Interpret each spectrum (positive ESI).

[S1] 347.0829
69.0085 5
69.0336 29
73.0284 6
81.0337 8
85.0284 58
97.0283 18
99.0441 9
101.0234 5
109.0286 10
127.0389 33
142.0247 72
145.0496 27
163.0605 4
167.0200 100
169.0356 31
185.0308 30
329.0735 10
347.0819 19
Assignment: Likely formula C11H14N4O9 ([M+H]+, ion C11H15N4O9+). Confidence 0.81. RT = 2.1 min.
Peaks:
69.0085 = C2HN2O+
69.0336 = C4H5O+
73.0284 = C3H5O2+
81.0337 = C5H5O+
85.0284 = C4H5O2+
97.0283 = C5H5O2+
99.0441 = C5H7O2+
101.0234 = C4H5O3+
109.0286 = C6H5O2+
127.0389 = C6H7O3+
142.0247 = C4H4N3O3+
145.0496 = C6H9O4+
167.0200 = C5H3N4O3+
169.0356 = C5H5N4O3+
185.0308 = C5H5N4O4+
329.0735 = C11H13N4O8+ (H2O lost)
347.0819 = C11H15N4O9+ precursor

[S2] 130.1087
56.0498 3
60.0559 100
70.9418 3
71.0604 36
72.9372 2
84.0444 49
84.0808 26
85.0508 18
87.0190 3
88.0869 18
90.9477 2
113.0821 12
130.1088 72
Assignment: Likely formula C4H11N5 ([M+H]+, ion C4H12N5+). Class: Organonitrogen compounds. Confidence 0.98. RT = 2.1 min.
Peaks:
71.0604 = C3H7N2+ (CH5N3 lost)
88.0869 = C3H10N3+ (CH2N2 lost)
113.0821 = C4H9N4+ (NH3 lost)
130.1088 = C4H12N5+ precursor

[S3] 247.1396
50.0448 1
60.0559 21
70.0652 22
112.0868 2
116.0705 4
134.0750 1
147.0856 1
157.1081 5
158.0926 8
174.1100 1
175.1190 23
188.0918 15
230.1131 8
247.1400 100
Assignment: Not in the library, but it fragments like Arginine ethyl ester (CCOC(=O)C(N)CCCNC(=N)N) offset by +43.9898 = +CO2. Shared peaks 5, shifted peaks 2. So [M+H]+ of C9H18N4O4. Probably a carboxyl group added; the site is not known. The scaffold is a hypothesis. RT = 2.2 min.
Peaks:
70.0652 = C4H8N+
112.0868 = C5H10N3+
157.1081 = C6H13N4O+ (C3H6O3 lost)
158.0926 = C6H12N3O2+ (C3H7NO2 lost)
188.0918 = C8H14NO4+ (CH5N3 lost)
230.1131 = C9H16N3O4+ (NH3 lost)
247.1400 = C9H19N4O4+ precursor

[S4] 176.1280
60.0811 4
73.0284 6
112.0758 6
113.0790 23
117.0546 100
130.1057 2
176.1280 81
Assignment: Composition C8H18NO3+; not identified further. Confidence 1.00. RT = 2.2 min.
Peaks:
60.0811 = C3H10N+
73.0284 = C3H5O2+
112.0758 = C6H10NO+ (C2H8O2 lost)
117.0546 = C5H9O3+ (C3H9N lost)
176.1280 = C8H18NO3+ precursor

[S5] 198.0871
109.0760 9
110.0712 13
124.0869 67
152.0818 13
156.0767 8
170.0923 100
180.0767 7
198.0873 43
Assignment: Likely formula C8H11N3O3 ([M+H]+, ion C8H12N3O3+). Class: Carboxylic acids and derivatives. Confidence 0.99. RT = 2.2 min.
Peaks:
109.0760 = C6H9N2+ (C2H3NO3 lost)
110.0712 = C5H8N3+ (C3H4O3 lost)
124.0869 = C6H10N3+ (C2H2O3 lost)
152.0818 = C7H10N3O+ (CH2O2 lost)
156.0767 = C6H10N3O2+ (C2H2O lost)
170.0923 = C7H12N3O2+ (CO lost)
180.0767 = C8H10N3O2+ (H2O lost)
198.0873 = C8H12N3O3+ precursor

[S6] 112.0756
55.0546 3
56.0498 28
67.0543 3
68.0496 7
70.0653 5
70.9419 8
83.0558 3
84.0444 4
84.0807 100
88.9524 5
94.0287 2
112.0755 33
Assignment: Composition C6H10NO+; not identified further. May be an in-source fragment. Confidence 1.00. RT = 2.2 min.
Peaks:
56.0498 = C3H6N+ (C3H4O lost)
68.0496 = C4H6N+ (C2H4O lost)
70.0653 = C4H8N+ (C2H2O lost)
84.0807 = C5H10N+ (CO lost)
112.0755 = C6H10NO+ precursor

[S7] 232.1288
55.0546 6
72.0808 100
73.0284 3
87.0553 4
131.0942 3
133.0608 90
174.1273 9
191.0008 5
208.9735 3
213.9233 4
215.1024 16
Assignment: Likely formula C9H17N3O4 ([M+H]+, ion C9H18N3O4+). Class: Carboxylic acids and derivatives. Confidence 1.00. RT = 2.4 min.
Possible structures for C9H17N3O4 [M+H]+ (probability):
0.48 H-Val-Asn-OH, CC(C)C(N)C(=O)NC(CC(N)=O)C(=O)O
0.52 something else
Peaks:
55.0546 = C4H7+
72.0808 = C4H10N+
87.0553 = C3H7N2O+
133.0608 = C4H9N2O3+ (C5H9NO lost)
215.1024 = C9H15N2O4+ (NH3 lost)

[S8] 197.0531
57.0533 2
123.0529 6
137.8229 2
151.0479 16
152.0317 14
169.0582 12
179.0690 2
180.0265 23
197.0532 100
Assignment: Likely formula C6H10N2O4 ([M+Na]+, ion C6H10N2NaO4+). Class: Carboxylic acids and derivatives. Confidence 0.99. RT = 2.4 min.
Possible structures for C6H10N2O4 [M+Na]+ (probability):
0.20 5-amino-2-formamido-5-oxopentanoic acid, NC(=O)CCC(NC=O)C(=O)O (in silico)
0.04 4,4-diformamidobutanoic acid, O=CNC(CCC(=O)O)NC=O
0.76 something else
Peaks:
123.0529 = C4H8N2NaO+ (C2H2O3 lost)
151.0479 = C5H8N2NaO2+ (CH2O2 lost)
152.0317 = C5H7NNaO3+ (CH3NO lost)
169.0582 = C5H10N2NaO3+ (CO lost)
180.0265 = C6H7NNaO4+ (NH3 lost)
197.0532 = C6H10N2NaO4+ precursor

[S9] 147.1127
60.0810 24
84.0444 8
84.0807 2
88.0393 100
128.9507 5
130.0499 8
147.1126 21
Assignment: Composition C6H15N2O2+; not identified further. Confidence 1.00. RT = 2.4 min.
Peaks:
60.0810 = C3H10N+ (C3H5NO2 lost)
84.0444 = C4H6NO+ (C2H9NO lost)
88.0393 = C3H6NO2+ (C3H9N lost)
147.1126 = C6H15N2O2+ precursor

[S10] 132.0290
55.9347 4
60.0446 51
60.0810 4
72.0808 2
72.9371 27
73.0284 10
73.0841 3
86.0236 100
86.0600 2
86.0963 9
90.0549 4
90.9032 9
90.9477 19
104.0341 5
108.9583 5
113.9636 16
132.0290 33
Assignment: Composition C4H6NO4+; not identified further. Confidence 0.98. RT = 2.5 min.
Peaks:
60.0446 = C2H6NO+ (C2O3 lost)
73.0284 = C3H5O2+ (CHNO2 lost)
86.0236 = C3H4NO2+ (CH2O2 lost)
104.0341 = C3H6NO3+ (CO lost)
132.0290 = C4H6NO4+ precursor

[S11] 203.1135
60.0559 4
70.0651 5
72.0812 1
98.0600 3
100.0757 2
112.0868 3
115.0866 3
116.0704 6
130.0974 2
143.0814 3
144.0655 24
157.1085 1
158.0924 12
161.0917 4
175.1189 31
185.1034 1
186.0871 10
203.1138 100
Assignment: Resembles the [M+H]+ spectrum of C4:0 N-Acyl Arginine (CCCC(=O)NC(CCCN=C(N)N)C(=O)O, m/z 245.1608); the precursor differs by -C3H6. 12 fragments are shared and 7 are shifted. That gives C7H14N4O3 ([M+H]+). RT = 2.5 min.
Peaks:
70.0651 = C4H8N+
72.0812 = C4H10N+
98.0600 = C5H8NO+
100.0757 = C5H10NO+
112.0868 = C5H10N3+ (C2H5NO3 lost)
115.0866 = C5H11N2O+ (C2H4N2O2 lost)
116.0704 = C5H10NO2+ (C2H5N3O lost)
130.0974 = C5H12N3O+ (C2H3NO2 lost)
143.0814 = C6H11N2O2+ (CH4N2O lost)
144.0655 = C6H10NO3+ (CH5N3 lost)
157.1085 = C6H13N4O+ (CH2O2 lost)
158.0924 = C6H12N3O2+ (CH3NO lost)
161.0917 = C6H13N2O3+ (CH2N2 lost)
175.1189 = C6H15N4O2+ (CO lost)
185.1034 = C7H13N4O2+ (H2O lost)
186.0871 = C7H12N3O3+ (NH3 lost)
203.1138 = C7H15N4O3+ precursor

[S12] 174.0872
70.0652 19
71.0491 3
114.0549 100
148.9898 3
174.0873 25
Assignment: Composition C6H12N3O3+; not identified further. Confidence 0.99. RT = 2.5 min.
Possible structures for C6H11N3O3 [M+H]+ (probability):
0.41 2-oxoarginine, N=C(N)NCCCC(=O)C(=O)O
0.59 something else
Peaks:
70.0652 = C4H8N+
114.0549 = C5H8NO2+ (CH4N2O lost)
174.0873 = C6H12N3O3+ precursor

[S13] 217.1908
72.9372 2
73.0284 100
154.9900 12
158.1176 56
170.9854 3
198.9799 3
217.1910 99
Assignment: Composition C11H25N2O2+; not identified further. Confidence 0.97. RT = 2.5 min.
Possible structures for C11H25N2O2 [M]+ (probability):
0.07 CCC(C)C(N)C(=O)OCC[N+](C)(C)C (in silico)
0.06 CC(C)CC(N)C(=O)OCC[N+](C)(C)C (in silico)
0.87 something else
Peaks:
73.0284 = C3H5O2+
158.1176 = C8H16NO2+ (C3H9N lost)
217.1910 = C11H25N2O2+ precursor

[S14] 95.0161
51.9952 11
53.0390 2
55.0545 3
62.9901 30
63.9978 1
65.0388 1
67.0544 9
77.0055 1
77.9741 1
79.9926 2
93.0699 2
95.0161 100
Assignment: Composition C2H7O2S+; not identified further. Class: Sulfonyls. Confidence 0.98. RT = 2.6 min.
Peaks:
62.9901 = CH3OS+ (CH4O lost)
95.0161 = C2H7O2S+ precursor

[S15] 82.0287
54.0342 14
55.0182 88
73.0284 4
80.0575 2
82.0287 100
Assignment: Composition C4H4NO+; not identified further. Confidence 1.00. RT = 2.6 min.
Peaks:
54.0342 = C3H4N+ (CO lost)
55.0182 = C3H3O+ (HCN lost)
82.0287 = C4H4NO+ precursor

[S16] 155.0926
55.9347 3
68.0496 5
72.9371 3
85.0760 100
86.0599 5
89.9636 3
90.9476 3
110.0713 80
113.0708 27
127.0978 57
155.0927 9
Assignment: Likely formula C6H10N4O ([M+H]+, ion C6H11N4O+). Confidence 0.73. RT = 2.6 min.
Peaks:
68.0496 = C4H6N+ (C2H5N3O lost)
85.0760 = C4H9N2+ (C2H2N2O lost)
86.0599 = C4H8NO+ (C2H3N3 lost)
110.0713 = C5H8N3+ (CH3NO lost)
113.0708 = C5H9N2O+ (CH2N2 lost)
127.0978 = C5H11N4+ (CO lost)
155.0927 = C6H11N4O+ precursor

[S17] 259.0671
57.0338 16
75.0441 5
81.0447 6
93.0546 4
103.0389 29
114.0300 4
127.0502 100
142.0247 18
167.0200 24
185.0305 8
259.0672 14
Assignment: Level 4: C8H10N4O6 | [M+H]+. RT = 2.6 min.
Peaks:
57.0338 = C3H5O+
75.0441 = C3H7O2+
81.0447 = C4H5N2+
103.0389 = C4H7O3+
127.0502 = C5H7N2O2+
142.0247 = C4H4N3O3+
167.0200 = C5H3N4O3+ (C3H8O3 lost)
185.0305 = C5H5N4O4+ (C3H6O2 lost)
259.0672 = C8H11N4O6+ precursor

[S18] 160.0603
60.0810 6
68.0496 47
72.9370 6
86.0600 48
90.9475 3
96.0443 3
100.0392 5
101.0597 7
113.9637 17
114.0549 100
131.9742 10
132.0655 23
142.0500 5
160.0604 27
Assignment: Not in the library, but it fragments like Oxaceprol (CC(=O)N1CC(O)CC1C(=O)O) offset by -14.0157 = -CH2. (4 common, 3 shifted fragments) So [M+H]+ of C6H9NO4. Most simply one CH2 fewer (demethylated form or lower homolog), position undetermined. Treat the relationship as a lead only. RT = 2.6 min.
Peaks:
68.0496 = C4H6N+ (C2H4O4 lost)
86.0600 = C4H8NO+ (C2H2O3 lost)
100.0392 = C4H6NO2+ (C2H4O2 lost)
114.0549 = C5H8NO2+ (CH2O2 lost)
132.0655 = C5H10NO3+ (CO lost)
142.0500 = C6H8NO3+ (H2O lost)
160.0604 = C6H10NO4+ precursor

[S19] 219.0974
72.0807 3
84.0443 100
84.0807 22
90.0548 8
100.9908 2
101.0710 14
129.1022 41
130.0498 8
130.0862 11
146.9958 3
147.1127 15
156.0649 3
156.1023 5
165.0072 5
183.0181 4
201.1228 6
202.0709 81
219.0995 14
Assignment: Likely formula C8H14N2O5 ([M+H]+, ion C8H15N2O5+). Class: Carboxylic acids and derivatives. Confidence 0.98. RT = 2.6 min.
Peaks:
84.0443 = C4H6NO+
84.0807 = C5H10N+
90.0548 = C3H8NO2+
101.0710 = C4H9N2O+
129.1022 = C6H13N2O+ (C2H2O4 lost)
130.0498 = C5H8NO3+ (C3H7NO2 lost)
130.0862 = C6H12NO2+ (C2H3NO3 lost)
147.1127 = C6H15N2O2+ (C2O3 lost)
202.0709 = C8H12NO5+ (NH3 lost)
219.0995 = C8H15N2O5+ precursor

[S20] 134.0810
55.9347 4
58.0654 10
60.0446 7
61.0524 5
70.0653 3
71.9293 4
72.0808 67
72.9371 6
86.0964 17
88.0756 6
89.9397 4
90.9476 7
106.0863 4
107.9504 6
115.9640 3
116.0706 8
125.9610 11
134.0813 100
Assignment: Composition C5H12NO3+; not identified further. Confidence 0.98. RT = 2.6 min.
Peaks:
58.0654 = C3H8N+ (C2H4O3 lost)
60.0446 = C2H6NO+ (C3H6O2 lost)
72.0808 = C4H10N+ (CH2O3 lost)
88.0756 = C4H10NO+ (CH2O2 lost)
106.0863 = C4H12NO2+ (CO lost)
116.0706 = C5H10NO2+ (H2O lost)
134.0813 = C5H12NO3+ precursor

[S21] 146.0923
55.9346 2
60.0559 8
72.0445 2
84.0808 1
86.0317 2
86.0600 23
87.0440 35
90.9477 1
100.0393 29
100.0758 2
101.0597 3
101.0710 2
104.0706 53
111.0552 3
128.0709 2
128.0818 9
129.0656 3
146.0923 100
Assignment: Likely formula C5H11N3O2 ([M+H]+, ion C5H12N3O2+). Confidence 0.93. RT = 2.7 min.
Possible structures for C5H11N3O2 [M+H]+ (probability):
0.21 4-guanidinobutanoic acid, NC(N)=NCCCC(=O)O
0.79 something else
Peaks:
86.0600 = C4H8NO+ (CH4N2O lost)
87.0440 = C4H7O2+ (CH5N3 lost)
100.0393 = C4H6NO2+ (CH6N2 lost)
104.0706 = C4H10NO2+ (CH2N2 lost)
111.0552 = C5H7N2O+ (H2O + NH3 lost)
128.0818 = C5H10N3O+ (H2O lost)
129.0656 = C5H9N2O2+ (NH3 lost)
146.0923 = C5H12N3O2+ precursor

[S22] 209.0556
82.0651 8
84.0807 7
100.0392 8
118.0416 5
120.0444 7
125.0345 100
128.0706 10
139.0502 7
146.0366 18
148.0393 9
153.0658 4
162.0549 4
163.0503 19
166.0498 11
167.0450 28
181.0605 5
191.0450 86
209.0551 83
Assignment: Composition C9H9N2O4+; not identified further. Confidence 0.99. RT = 2.7 min.
Peaks:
100.0392 = C4H6NO2+
120.0444 = C7H6NO+ (C2H3NO3 lost)
125.0345 = C5H5N2O2+ (C4H4O2 lost)
139.0502 = C6H7N2O2+ (C3H2O2 lost)
148.0393 = C8H6NO2+ (CH3NO2 lost)
163.0503 = C8H7N2O2+ (CH2O2 lost)
166.0498 = C8H8NO3+ (HNCO lost)
167.0450 = C7H7N2O3+ (C2H2O lost)
181.0605 = C8H9N2O3+ (CO lost)
191.0450 = C9H7N2O3+ (H2O lost)
209.0551 = C9H9N2O4+ precursor

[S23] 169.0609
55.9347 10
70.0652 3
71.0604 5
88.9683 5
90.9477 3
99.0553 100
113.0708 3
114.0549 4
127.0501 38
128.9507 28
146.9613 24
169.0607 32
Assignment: Composition C7H9N2O3+; not identified further. Confidence 0.95. RT = 2.7 min.
Possible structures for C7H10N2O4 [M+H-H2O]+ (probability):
0.49 aspartyl-alanyl-diketopiperazine, CC1NC(=O)C(CC(=O)O)NC1=O
0.04 2-(1-formyl-3-oxopiperazin-2-yl)acetic acid, O=CN1CCNC(=O)C1CC(=O)O
0.47 something else
Peaks:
71.0604 = C3H7N2+ (C4H2O3 lost)
99.0553 = C4H7N2O+ (C3H2O2 lost)
114.0549 = C5H8NO2+ (C2HNO lost)
127.0501 = C5H7N2O2+ (C2H2O lost)
169.0607 = C7H9N2O3+ precursor

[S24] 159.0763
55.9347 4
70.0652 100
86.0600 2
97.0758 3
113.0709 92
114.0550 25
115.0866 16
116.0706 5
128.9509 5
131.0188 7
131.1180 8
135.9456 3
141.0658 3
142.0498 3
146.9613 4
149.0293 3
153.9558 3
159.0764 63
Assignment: Likely formula C6H10N2O3 ([M+H]+, ion C6H11N2O3+). Class: Carboxylic acids and derivatives. Confidence 0.84. RT = 2.7 min.
Possible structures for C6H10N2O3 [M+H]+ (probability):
0.09 NC(CCCN=C=O)C(=O)O (in silico)
0.07 2-oxo-1,3-diazepane-4-carboxylic acid, O=C1NCCCC(C(=O)O)N1
0.84 something else
Peaks:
70.0652 = C4H8N+ (C2H3NO3 lost)
113.0709 = C5H9N2O+ (CH2O2 lost)
114.0550 = C5H8NO2+ (CH3NO lost)
115.0866 = C5H11N2O+ (CO2 lost)
116.0706 = C5H10NO2+ (HNCO lost)
159.0764 = C6H11N2O3+ precursor

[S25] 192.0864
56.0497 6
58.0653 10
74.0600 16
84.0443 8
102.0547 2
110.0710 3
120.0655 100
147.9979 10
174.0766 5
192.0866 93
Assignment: Likely formula C7H13NO5 ([M+H]+, ion C7H14NO5+). Class: Carboxylic acids and derivatives. Confidence 0.88. RT = 2.7 min.
Possible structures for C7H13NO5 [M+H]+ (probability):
0.20 N-lactoylthreonine, CC(O)C(=O)NC(C(=O)O)C(C)O
0.06 CC(O)C(NC(=O)CCO)C(=O)O (in silico)
0.05 2-amino-4-(2-hydroxypropanoyloxy)butanoic acid, CC(O)C(=O)OCCC(N)C(=O)O
0.03 2-amino-3-(2-hydroxypropanoyloxy)butanoic acid, CC(O)C(=O)OC(C)C(N)C(=O)O
0.66 something else
Peaks:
56.0497 = C3H6N+
58.0653 = C3H8N+
74.0600 = C3H8NO+
84.0443 = C4H6NO+
120.0655 = C4H10NO3+ (C3H4O2 lost)
174.0766 = C7H12NO4+ (H2O lost)
192.0866 = C7H14NO5+ precursor

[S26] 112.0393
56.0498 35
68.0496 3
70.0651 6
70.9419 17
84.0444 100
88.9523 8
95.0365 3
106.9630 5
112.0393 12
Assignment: Composition C5H6NO2+; not identified further. Confidence 0.99. RT = 2.8 min.
Possible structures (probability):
0.10 5-hydroxy-1H-pyrrole-2-carbaldehyde, O=Cc1ccc(O)[nH]1 as [M+H]+
0.08 3-hydroxy-1H-pyrrole-2-carbaldehyde, O=Cc1[nH]ccc1O as [M+H]+
0.06 Pyroglutamic acid, O=C1CCC(C(=O)O)N1 as [M+H-H2O]+
0.04 5-imino-4-methylfuran-2-one, CC1=CC(=O)OC1=N as [M+H]+
0.72 something else
Peaks:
56.0498 = C3H6N+ (C2O2 lost)
84.0444 = C4H6NO+ (CO lost)
112.0393 = C5H6NO2+ precursor

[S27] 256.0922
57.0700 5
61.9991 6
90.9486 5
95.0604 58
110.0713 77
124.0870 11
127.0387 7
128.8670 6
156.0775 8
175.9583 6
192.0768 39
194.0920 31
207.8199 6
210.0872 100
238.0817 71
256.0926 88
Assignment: Likely formula C10H13N3O5 ([M+H]+, ion C10H14N3O5+). Class: Carboxylic acids and derivatives. Confidence 0.93. RT = 2.9 min.
Possible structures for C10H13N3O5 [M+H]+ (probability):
0.10 O=C(O)CCC(=O)NC(Cc1cnc[nH]1)C(=O)O (in silico)
0.90 something else
Peaks:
57.0700 = C4H9+
95.0604 = C5H7N2+
110.0713 = C5H8N3+
124.0870 = C6H10N3+
127.0387 = C6H7O3+
156.0775 = C6H10N3O2+
192.0768 = C9H10N3O2+ (CH2O2 + H2O lost)
194.0920 = C9H12N3O2+ (CH2O3 lost)
210.0872 = C9H12N3O3+ (CH2O2 lost)
238.0817 = C10H12N3O4+ (H2O lost)
256.0926 = C10H14N3O5+ precursor

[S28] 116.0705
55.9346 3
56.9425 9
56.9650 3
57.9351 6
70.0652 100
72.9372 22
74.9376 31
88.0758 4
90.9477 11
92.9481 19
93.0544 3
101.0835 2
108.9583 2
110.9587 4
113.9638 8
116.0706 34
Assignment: Composition C5H10NO2+; not identified further. Class: Carboxylic acids and derivatives. Confidence 1.00. RT = 3.3 min.
Possible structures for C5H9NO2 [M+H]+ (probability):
0.41 Proline, O=C(O)C1CCCN1
0.59 something else
Peaks:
70.0652 = C4H8N+ (CH2O2 lost)
116.0706 = C5H10NO2+ precursor

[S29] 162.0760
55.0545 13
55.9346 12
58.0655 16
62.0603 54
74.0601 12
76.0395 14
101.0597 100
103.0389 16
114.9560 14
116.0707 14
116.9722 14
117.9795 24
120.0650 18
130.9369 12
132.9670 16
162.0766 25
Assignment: Likely formula C6H11NO4 ([M+H]+, ion C6H12NO4+). Confidence 0.90. RT = 3.3 min.
Peaks:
55.0545 = C4H7+
58.0655 = C3H8N+
62.0603 = C2H8NO+
74.0601 = C3H8NO+ (C3H4O3 lost)
76.0395 = C2H6NO2+ (C4H6O2 lost)
101.0597 = C5H9O2+ (CH3NO2 lost)
103.0389 = C4H7O3+ (C2H5NO lost)
116.0707 = C5H10NO2+ (CH2O2 lost)
120.0650 = C4H10NO3+ (C2H2O lost)
162.0766 = C6H12NO4+ precursor

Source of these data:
Species: Homo sapiens
Material: serum
Method: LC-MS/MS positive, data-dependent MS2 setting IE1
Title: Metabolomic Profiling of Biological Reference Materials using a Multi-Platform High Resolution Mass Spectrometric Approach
Keywords: Metabolomics, Biofluid
MassIVE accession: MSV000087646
